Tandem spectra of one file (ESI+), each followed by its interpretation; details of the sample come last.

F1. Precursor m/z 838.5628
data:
- [184.070, 6.4]
- [295.234, 1.5]
- [337.275, 68.9, "C21H37O3+"]
- [338.273, 3.6]
- [339.273, 1.9]
- [339.297, 2.1]
- [385.271, 3.3, "C18H42O6P+"]
- [386.284, 1.4]
- [387.288, 64.3, "C25H39O3+"]
- [649.514, 1.8]
- [653.547, 28.5]
- [653.598, 2.8]
- [658.578, 2.0]
- [717.416, 1.5]
- [778.431, 1.4]
- [778.462, 8.0]
- [778.495, 2.0]
- [779.509, 1.6]
- [780.500, 2.1]
- [780.561, 2.7]
- [803.515, 13.0]
- [820.505, 3.0]
- [820.537, 1.6]
- [820.607, 3.8]
- [820.633, 2.4]
- [821.536, 31.0, "C46H78O10P+"]
- [821.589, 1.6]
- [838.554, 100.0, "C46H81NO10P+ (precursor)"]
Annotation: Fragments are those of a phosphatidylserine. Mass fits PS 40:5, C46H80NO10P, as [M+H]+. Sum composition; the individual chains are not resolved. Observed at 296 s.

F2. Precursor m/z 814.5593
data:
- [184.072, 2.3]
- [203.177, 1.3]
- [269.228, 1.8]
- [313.272, 2.1]
- [339.289, 100.0, "C21H39O3+"]
- [361.273, 64.0, "C23H37O3+"]
- [387.291, 3.0]
- [623.497, 1.3]
- [625.514, 5.1, "C34H74O7P+"]
- [756.533, 1.5]
- [761.511, 3.3]
- [779.522, 15.0, "C44H76O9P+"]
- [797.532, 44.6, "C44H78O10P+"]
- [814.559, 64.4, "C44H81NO10P+ (precursor)"]
Annotation: Likely formula C44H77O10P ([M+NH4]+, ion C44H81NO10P+). Likely class: Glycerophospholipids. (p = 0.99). Observed at 319 s.

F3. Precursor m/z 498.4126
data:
- [109.101, 1.5]
- [119.085, 1.5]
- [137.094, 4.6]
- [165.090, 78.3, "C10H13O2+"]
- [167.105, 1.1]
- [183.101, 1.6]
- [193.086, 19.9, "C11H13O3+"]
- [211.097, 31.1, "C11H15O4+"]
- [417.370, 2.5]
- [419.387, 2.4]
- [431.383, 1.8]
- [463.377, 100.0, "C29H51O4+"]
- [463.460, 1.2]
- [481.390, 1.7]
- [481.416, 4.2]
- [481.448, 1.6]
- [498.417, 47.7, "C29H56NO5+ (precursor)"]
Annotation: Likely formula C29H52O5 ([M+NH4]+, ion C29H56NO5+). (p = 0.98). Observed at 325 s.

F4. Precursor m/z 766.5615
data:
- [184.073, 10.1]
- [313.274, 1.1]
- [339.290, 1.2]
- [577.518, 100.0, "C37H69O4+"]
- [625.510, 3.0]
- [749.533, 8.5, "C40H78O10P+"]
Annotation: Fragments are those of a phosphatidylglycerol (or its isomer BMP). Mass fits PG 34:1, C40H77O10P, as [M+NH4]+. Observed at 356 s.

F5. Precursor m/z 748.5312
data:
- [184.073, 100.0, "C5H15NO4P+"]
- [185.076, 21.2]
- [186.079, 8.2]
- [203.181, 3.5]
- [361.275, 73.3, "C23H37O3+"]
- [362.246, 9.2]
- [387.291, 23.5, "C25H39O3+"]
- [388.263, 51.2, "C27H34NO+"]
- [484.285, 8.1, "C25H43NO6P+"]
- [563.537, 25.6, "C37H71O3+"]
- [607.509, 38.9, "C41H67O3+"]
Annotation: Ion formula C43H75NO7P+; adduct and structure open. Likely class: Glycerophospholipids. (p = 0.99). Observed at 373 s.

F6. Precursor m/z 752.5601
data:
- [119.085, 2.9]
- [121.101, 2.1]
- [129.055, 2.3]
- [131.085, 2.3]
- [133.101, 2.5]
- [135.116, 1.8]
- [147.116, 1.8]
- [157.100, 2.1]
- [171.115, 2.7]
- [185.132, 1.7]
- [201.163, 1.7]
- [203.179, 8.9, "C15H23+"]
- [269.226, 8.2, "C20H29+"]
- [287.238, 2.5]
- [294.315, 9.8, "C20H40N+"]
- [307.299, 10.3, "C21H39O+"]
- [312.326, 1.8]
- [330.279, 3.5]
- [361.273, 95.5, "C23H37O3+"]
- [392.292, 100.0, "C20H43NO4P+"]
- [448.319, 2.4]
- [466.330, 6.3, "C23H49NO6P+"]
- [484.282, 19.3, "C25H43NO6P+"]
- [593.526, 1.8]
- [611.540, 66.6, "C41H71O3+"]
- [734.550, 11.4, "C43H77NO6P+"]
- [750.151, 3.2]
- [752.559, 81.1, "C43H79NO7P+ (precursor)"]
Annotation: [M+H]+ of PE O-38:5, C43H78NO7P. (p = 0.98). Observed at 433 s.

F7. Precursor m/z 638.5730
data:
- [81.071, 1.0]
- [83.087, 1.1]
- [95.086, 1.4]
- [97.102, 1.1]
- [109.102, 1.3]
- [121.101, 2.5]
- [123.117, 1.0]
- [135.117, 3.0]
- [149.132, 2.0]
- [163.147, 1.1]
- [247.242, 4.8, "C18H31+"]
- [265.252, 9.8, "C18H33O+"]
- [338.215, 2.7]
- [339.288, 84.2, "C21H39O3+"]
- [340.060, 2.9]
- [340.352, 2.8]
- [340.774, 3.5]
- [601.613, 1.8]
- [603.533, 100.0, "C39H71O4+"]
- [605.145, 1.3]
- [621.545, 19.7, "C39H73O5+"]
- [636.540, 1.3]
- [638.571, 14.5, "C39H76NO5+ (precursor)"]
Annotation: Lipid: DG 18:1_18:1 (C39H72O5, [M+NH4]+). Observed at 479 s.

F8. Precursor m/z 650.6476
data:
- [252.267, 3.0]
- [264.268, 38.2, "C18H34N+"]
- [265.272, 7.2]
- [266.277, 3.5]
- [282.278, 5.9, "C18H36NO+"]
- [283.282, 1.0]
- [298.264, 1.1]
- [315.270, 1.5]
- [316.271, 2.8]
- [317.274, 2.0]
- [389.308, 2.7]
- [390.308, 7.1]
- [391.313, 6.4]
- [392.328, 2.1]
- [393.327, 1.7]
- [602.617, 1.6]
- [614.619, 8.0]
- [615.563, 13.2]
- [630.612, 1.1]
- [632.633, 100.0, "C42H82NO2+"]
- [633.575, 38.0]
Annotation: Level 3: Cer 18:1;O2/24:0 | C42H83NO3 | [M+H]+. Observed at 502 s.

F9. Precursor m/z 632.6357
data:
- [266.284, 7.3, "C18H36N+"]
- [268.300, 17.5, "C18H38N+"]
- [284.295, 1.1]
- [286.312, 3.0, "C18H40NO+"]
- [347.332, 0.9]
- [364.362, 0.5]
- [366.373, 0.6]
- [614.625, 32.9, "C42H80NO+"]
- [632.634, 100.0, "C42H82NO2+ (precursor)"]
Annotation: Ion formula C42H82NO2+; adduct and structure open. (p = 1.00). Observed at 514 s.

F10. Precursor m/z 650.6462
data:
- [59.063, 1.6]
- [135.120, 0.6]
- [219.210, 0.7]
- [264.273, 0.7]
- [265.267, 0.8]
- [266.284, 2.9, "C18H36N+"]
- [278.318, 0.8]
- [284.295, 6.2, "C18H38NO+"]
- [299.271, 1.6]
- [302.307, 2.7]
- [317.282, 3.2]
- [339.290, 2.2]
- [363.284, 1.0]
- [365.302, 1.4]
- [366.378, 0.6]
- [391.320, 9.0]
- [393.333, 2.7]
- [552.515, 0.9]
- [614.611, 1.6]
- [614.637, 1.3]
- [615.572, 13.4]
- [616.564, 0.7]
- [632.632, 57.0, "C42H82NO2+"]
- [633.581, 15.4]
- [650.643, 100.0, "C42H84NO3+ (precursor)"]
Annotation: Likely formula C42H83NO3 ([M+H]+, ion C42H84NO3+). Likely class: Sphingolipids. (p = 0.98). Observed at 519 s.

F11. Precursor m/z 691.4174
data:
- [301.141, 32.9, "C16H22NaO4+"]
- [413.266, 100.0, "C24H38NaO4+"]
- [576.498, 1.9]
- [691.423, 31.8, "C40H60NaO8+ (precursor)"]
Annotation: Ion formula C40H60NaO8+; adduct and structure open. (p = 0.91). Observed at 662 s.

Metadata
Organism: Mus musculus
Study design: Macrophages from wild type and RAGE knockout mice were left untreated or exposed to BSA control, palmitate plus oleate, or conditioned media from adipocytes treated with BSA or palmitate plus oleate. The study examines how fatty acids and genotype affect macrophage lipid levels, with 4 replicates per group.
Treatment: palmitate + oleate
Method: QTOF positive mode
Material: macrophages
Genotype: RAGE knockout
Dataset: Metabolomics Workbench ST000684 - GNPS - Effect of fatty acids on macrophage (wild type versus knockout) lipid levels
